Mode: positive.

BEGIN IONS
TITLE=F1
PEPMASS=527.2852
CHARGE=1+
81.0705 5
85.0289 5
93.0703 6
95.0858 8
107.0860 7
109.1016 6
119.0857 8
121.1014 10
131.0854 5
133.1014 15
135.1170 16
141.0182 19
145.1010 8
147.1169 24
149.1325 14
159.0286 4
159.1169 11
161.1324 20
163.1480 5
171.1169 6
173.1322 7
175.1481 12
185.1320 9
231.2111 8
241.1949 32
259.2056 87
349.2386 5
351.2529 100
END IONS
Ion formula C27H43O10+; adduct and structure open. RT 7.0 min.
Assigned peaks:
m/z 351.2529 C21H35O4+
m/z 349.2386 C21H33O4+
m/z 259.2056 C18H27O+
m/z 241.1949 C18H25+
m/z 231.2111 C17H27+
m/z 175.1481 C13H19+
m/z 173.1322 C13H17+
m/z 171.1169 C13H15+
m/z 163.1480 C12H19+
m/z 161.1324 C12H17+
m/z 159.1169 C12H15+
m/z 159.0286 C6H7O5+
m/z 149.1325 C11H17+
m/z 147.1169 C11H15+
m/z 145.1010 C11H13+
m/z 141.0182 C6H5O4+
m/z 135.1170 C10H15+
m/z 133.1014 C10H13+
m/z 131.0854 C10H11+
m/z 121.1014 C9H13+
m/z 119.0857 C9H11+
m/z 109.1016 C8H13+
m/z 107.0860 C8H11+
m/z 95.0858 C7H11+
m/z 93.0703 C7H9+
m/z 85.0289 C4H5O2+
m/z 81.0705 C6H9+

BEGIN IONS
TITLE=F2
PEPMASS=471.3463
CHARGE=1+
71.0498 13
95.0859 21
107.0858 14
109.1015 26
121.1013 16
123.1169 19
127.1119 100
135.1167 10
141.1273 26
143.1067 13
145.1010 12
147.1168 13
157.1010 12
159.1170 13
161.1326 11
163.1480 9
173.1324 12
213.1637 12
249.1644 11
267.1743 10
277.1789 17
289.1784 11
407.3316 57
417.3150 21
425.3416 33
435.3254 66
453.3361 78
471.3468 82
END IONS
Ion formula C30H47O4+; adduct and structure open. RT 5.7 min.
Assigned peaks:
m/z 471.3468 precursor
m/z 453.3361 C30H45O3+ loss of H2O
m/z 435.3254 C30H43O2+ loss of 2 H2O
m/z 425.3416 C29H45O2+ loss of CH2O2
m/z 417.3150 C30H41O+ loss of 3 H2O
m/z 407.3316 C29H43O+ loss of CH2O2 + H2O
m/z 267.1743 C19H23O+
m/z 249.1644 C19H21+
m/z 213.1637 C16H21+
m/z 173.1324 C13H17+
m/z 163.1480 C12H19+
m/z 161.1326 C12H17+
m/z 159.1170 C12H15+
m/z 157.1010 C12H13+
m/z 147.1168 C11H15+
m/z 145.1010 C11H13+
m/z 143.1067 C8H15O2+
m/z 141.1273 C9H17O+
m/z 135.1167 C10H15+
m/z 127.1119 C8H15O+
m/z 121.1013 C9H13+
m/z 109.1015 C8H13+
m/z 107.0858 C8H11+
m/z 95.0859 C7H11+
m/z 71.0498 C4H7O+

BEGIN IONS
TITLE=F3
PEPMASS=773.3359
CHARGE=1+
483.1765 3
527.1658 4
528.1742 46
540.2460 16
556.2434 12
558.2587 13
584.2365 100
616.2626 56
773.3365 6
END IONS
Unknown. RT 5.8 min.

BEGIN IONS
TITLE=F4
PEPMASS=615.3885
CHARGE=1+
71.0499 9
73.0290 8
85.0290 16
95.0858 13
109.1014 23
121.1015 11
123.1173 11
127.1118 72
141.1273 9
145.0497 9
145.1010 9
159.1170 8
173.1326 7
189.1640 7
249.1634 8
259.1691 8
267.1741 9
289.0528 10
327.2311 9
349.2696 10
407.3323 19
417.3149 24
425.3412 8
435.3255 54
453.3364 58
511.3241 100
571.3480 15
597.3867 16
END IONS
Ion formula C36H55O8+; adduct and structure open. RT 5.8 min.
Assigned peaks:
m/z 511.3241 C35H43O3+
m/z 453.3364 C30H45O3+
m/z 435.3255 C30H43O2+
m/z 425.3412 C29H45O2+
m/z 417.3149 C30H41O+
m/z 407.3323 C29H43O+
m/z 327.2311 C22H31O2+
m/z 267.1741 C19H23O+
m/z 259.1691 C17H23O2+
m/z 249.1634 C19H21+
m/z 189.1640 C14H21+
m/z 173.1326 C13H17+
m/z 159.1170 C12H15+
m/z 145.1010 C11H13+
m/z 145.0497 C6H9O4+
m/z 141.1273 C9H17O+
m/z 127.1118 C8H15O+
m/z 121.1015 C9H13+
m/z 109.1014 C8H13+
m/z 95.0858 C7H11+
m/z 85.0290 C4H5O2+
m/z 73.0290 C3H5O2+
m/z 71.0499 C4H7O+

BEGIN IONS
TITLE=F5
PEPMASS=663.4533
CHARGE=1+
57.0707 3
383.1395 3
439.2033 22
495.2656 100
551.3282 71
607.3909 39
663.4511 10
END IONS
Putatively Tris(2,4-di-tert-butylphenyl)phosphate (C42H63O4P, [M+H]+): CC(C)(C)c1ccc(OP(=O)(Oc2ccc(C(C)(C)C)cc2C(C)(C)C)Oc2ccc(C(C)(C)C)cc2C(C)(C)C)c(C(C)(C)C)c1. Belongs to Organic acids and derivatives / Organic phosphoric acids and derivatives. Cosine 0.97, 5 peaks. RT 7.9 min.
Assigned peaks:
m/z 663.4511 precursor
m/z 607.3909 C38H56O4P+ loss of C4H8
m/z 551.3282 C34H48O4P+
m/z 495.2656 C30H40O4P+
m/z 439.2033 C26H32O4P+

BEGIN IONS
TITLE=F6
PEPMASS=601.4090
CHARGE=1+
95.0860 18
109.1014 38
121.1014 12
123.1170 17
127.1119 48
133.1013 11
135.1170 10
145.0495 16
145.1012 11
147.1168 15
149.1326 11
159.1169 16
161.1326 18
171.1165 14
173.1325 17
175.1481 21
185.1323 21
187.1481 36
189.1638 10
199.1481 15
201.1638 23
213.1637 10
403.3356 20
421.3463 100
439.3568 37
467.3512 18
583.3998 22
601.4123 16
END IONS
Ion formula C36H57O7+; adduct and structure open. RT 6.6 min.
Assigned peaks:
m/z 601.4123 precursor
m/z 583.3998 C36H55O6+ loss of H2O
m/z 467.3512 C31H47O3+
m/z 439.3568 C30H47O2+
m/z 421.3463 C30H45O+
m/z 403.3356 C30H43+
m/z 213.1637 C16H21+
m/z 201.1638 C15H21+
m/z 199.1481 C15H19+
m/z 189.1638 C14H21+
m/z 187.1481 C14H19+
m/z 185.1323 C14H17+
m/z 175.1481 C13H19+
m/z 173.1325 C13H17+
m/z 171.1165 C13H15+
m/z 161.1326 C12H17+
m/z 159.1169 C12H15+
m/z 149.1326 C11H17+
m/z 147.1168 C11H15+
m/z 145.1012 C11H13+
m/z 145.0495 C6H9O4+
m/z 135.1170 C10H15+
m/z 133.1013 C10H13+
m/z 127.1119 C8H15O+
m/z 121.1014 C9H13+
m/z 109.1014 C8H13+
m/z 95.0860 C7H11+

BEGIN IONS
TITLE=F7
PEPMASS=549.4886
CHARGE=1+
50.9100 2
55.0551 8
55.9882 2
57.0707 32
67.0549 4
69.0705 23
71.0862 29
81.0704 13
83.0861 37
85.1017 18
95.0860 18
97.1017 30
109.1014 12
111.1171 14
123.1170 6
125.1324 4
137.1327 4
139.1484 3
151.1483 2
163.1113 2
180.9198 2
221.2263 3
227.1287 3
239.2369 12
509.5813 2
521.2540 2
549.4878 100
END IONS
Ion formula C35H65O4+; adduct and structure open. RT 7.4 min.
Assigned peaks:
m/z 549.4878 precursor
m/z 239.2369 C16H31O+
m/z 227.1287 C12H19O4+
m/z 221.2263 C16H29+
m/z 163.1113 C11H15O+
m/z 151.1483 C11H19+
m/z 139.1484 C10H19+
m/z 137.1327 C10H17+
m/z 125.1324 C9H17+
m/z 111.1171 C8H15+
m/z 109.1014 C8H13+
m/z 97.1017 C7H13+
m/z 95.0860 C7H11+
m/z 85.1017 C6H13+
m/z 83.0861 C6H11+
m/z 81.0704 C6H9+
m/z 71.0862 C5H11+
m/z 69.0705 C5H9+
m/z 67.0549 C5H7+
m/z 57.0707 C4H9+
m/z 55.0551 C4H7+

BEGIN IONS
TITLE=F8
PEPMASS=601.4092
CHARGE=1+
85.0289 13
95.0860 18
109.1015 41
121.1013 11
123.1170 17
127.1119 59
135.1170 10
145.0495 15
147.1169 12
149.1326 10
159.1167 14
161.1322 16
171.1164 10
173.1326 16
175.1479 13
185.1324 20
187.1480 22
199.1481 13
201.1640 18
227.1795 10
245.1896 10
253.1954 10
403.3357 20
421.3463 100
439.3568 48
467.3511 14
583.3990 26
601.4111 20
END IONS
Ion formula C36H57O7+; adduct and structure open. RT 5.8 min.
Assigned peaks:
m/z 601.4111 precursor
m/z 583.3990 C36H55O6+ loss of H2O
m/z 467.3511 C31H47O3+
m/z 439.3568 C30H47O2+
m/z 421.3463 C30H45O+
m/z 403.3357 C30H43+
m/z 253.1954 C19H25+
m/z 245.1896 C17H25O+
m/z 227.1795 C17H23+
m/z 201.1640 C15H21+
m/z 199.1481 C15H19+
m/z 187.1480 C14H19+
m/z 185.1324 C14H17+
m/z 175.1479 C13H19+
m/z 173.1326 C13H17+
m/z 171.1164 C13H15+
m/z 161.1322 C12H17+
m/z 159.1167 C12H15+
m/z 149.1326 C11H17+
m/z 147.1169 C11H15+
m/z 145.0495 C6H9O4+
m/z 135.1170 C10H15+
m/z 127.1119 C8H15O+
m/z 121.1013 C9H13+
m/z 109.1015 C8H13+
m/z 95.0860 C7H11+
m/z 85.0289 C4H5O2+

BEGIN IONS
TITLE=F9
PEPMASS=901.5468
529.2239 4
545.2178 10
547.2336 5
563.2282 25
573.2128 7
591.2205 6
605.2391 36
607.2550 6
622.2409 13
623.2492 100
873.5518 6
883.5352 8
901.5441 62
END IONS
Unassigned. RT 8.0 min.

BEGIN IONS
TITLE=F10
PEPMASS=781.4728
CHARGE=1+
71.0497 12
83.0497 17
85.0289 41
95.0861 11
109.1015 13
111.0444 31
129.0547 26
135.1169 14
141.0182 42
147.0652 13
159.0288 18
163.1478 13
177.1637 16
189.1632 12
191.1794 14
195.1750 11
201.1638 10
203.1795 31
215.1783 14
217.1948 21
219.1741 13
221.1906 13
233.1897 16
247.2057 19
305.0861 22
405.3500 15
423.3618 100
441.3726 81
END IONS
Likely formula C42H68O13 ([M+H]+, ion C42H69O13+). Likely class: Prenol lipids. RT 6.7 min.
Assigned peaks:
m/z 441.3726 C30H49O2+
m/z 423.3618 C30H47O+
m/z 305.0861 C12H17O9+
m/z 247.2057 C17H27O+
m/z 233.1897 C16H25O+
m/z 221.1906 C15H25O+
m/z 219.1741 C15H23O+
m/z 217.1948 C16H25+
m/z 203.1795 C15H23+
m/z 201.1638 C15H21+
m/z 195.1750 C13H23O+
m/z 191.1794 C14H23+
m/z 177.1637 C13H21+
m/z 163.1478 C12H19+
m/z 159.0288 C6H7O5+
m/z 147.0652 C6H11O4+
m/z 141.0182 C6H5O4+
m/z 135.1169 C10H15+
m/z 129.0547 C6H9O3+
m/z 111.0444 C6H7O2+
m/z 109.1015 C8H13+
m/z 95.0861 C7H11+
m/z 85.0289 C4H5O2+
m/z 83.0497 C5H7O+
m/z 71.0497 C4H7O+

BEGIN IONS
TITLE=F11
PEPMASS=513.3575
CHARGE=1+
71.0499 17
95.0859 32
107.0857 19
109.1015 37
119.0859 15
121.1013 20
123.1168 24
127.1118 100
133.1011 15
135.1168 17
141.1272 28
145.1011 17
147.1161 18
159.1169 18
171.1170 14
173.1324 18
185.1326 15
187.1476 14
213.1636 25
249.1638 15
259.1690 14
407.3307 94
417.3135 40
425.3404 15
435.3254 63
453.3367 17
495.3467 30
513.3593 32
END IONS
Ion formula C32H49O5+; adduct and structure open. RT 7.0 min.
Assigned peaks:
m/z 513.3593 precursor
m/z 495.3467 C32H47O4+ loss of H2O
m/z 453.3367 C30H45O3+ loss of C2H4O2
m/z 435.3254 C30H43O2+ loss of C2H6O3
m/z 425.3404 C29H45O2+ loss of C3H4O3
m/z 407.3307 C29H43O+
m/z 259.1690 C17H23O2+
m/z 249.1638 C19H21+
m/z 213.1636 C16H21+
m/z 185.1326 C14H17+
m/z 173.1324 C13H17+
m/z 171.1170 C13H15+
m/z 159.1169 C12H15+
m/z 145.1011 C11H13+
m/z 141.1272 C9H17O+
m/z 135.1168 C10H15+
m/z 133.1011 C10H13+
m/z 127.1118 C8H15O+
m/z 121.1013 C9H13+
m/z 119.0859 C9H11+
m/z 109.1015 C8H13+
m/z 107.0857 C8H11+
m/z 95.0859 C7H11+
m/z 71.0499 C4H7O+

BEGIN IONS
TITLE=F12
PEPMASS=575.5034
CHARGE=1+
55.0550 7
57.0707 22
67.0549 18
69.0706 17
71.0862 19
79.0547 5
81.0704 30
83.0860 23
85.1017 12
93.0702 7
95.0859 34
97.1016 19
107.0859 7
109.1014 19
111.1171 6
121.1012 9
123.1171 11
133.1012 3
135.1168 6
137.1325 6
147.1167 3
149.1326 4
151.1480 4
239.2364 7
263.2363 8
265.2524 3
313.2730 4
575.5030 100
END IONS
Likely formula C37H68O5 ([M+H-H2O]+, ion C37H67O4+). Likely class: Glycerolipids. RT 7.5 min.
Assigned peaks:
m/z 575.5030 precursor
m/z 313.2730 C19H37O3+
m/z 265.2524 C18H33O+
m/z 263.2363 C18H31O+
m/z 239.2364 C16H31O+
m/z 151.1480 C11H19+
m/z 149.1326 C11H17+
m/z 147.1167 C11H15+
m/z 137.1325 C10H17+
m/z 135.1168 C10H15+
m/z 133.1012 C10H13+
m/z 121.1012 C9H13+
m/z 111.1171 C8H15+
m/z 109.1014 C8H13+
m/z 107.0859 C8H11+
m/z 97.1016 C7H13+
m/z 95.0859 C7H11+
m/z 93.0702 C7H9+
m/z 85.1017 C6H13+
m/z 83.0860 C6H11+
m/z 81.0704 C6H9+
m/z 79.0547 C6H7+
m/z 71.0862 C5H11+
m/z 69.0706 C5H9+
m/z 67.0549 C5H7+
m/z 57.0707 C4H9+
m/z 55.0550 C4H7+

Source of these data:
Organism: Astragalus canadensis
Mass spectrometer: Orbitrap Fusion
Study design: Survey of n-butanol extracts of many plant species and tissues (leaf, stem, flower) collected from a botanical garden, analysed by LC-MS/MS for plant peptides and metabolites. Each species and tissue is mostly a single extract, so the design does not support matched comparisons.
Setting: botanical garden, adult live plants
Dataset: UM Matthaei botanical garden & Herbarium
Tags: Plant peptides
Accession: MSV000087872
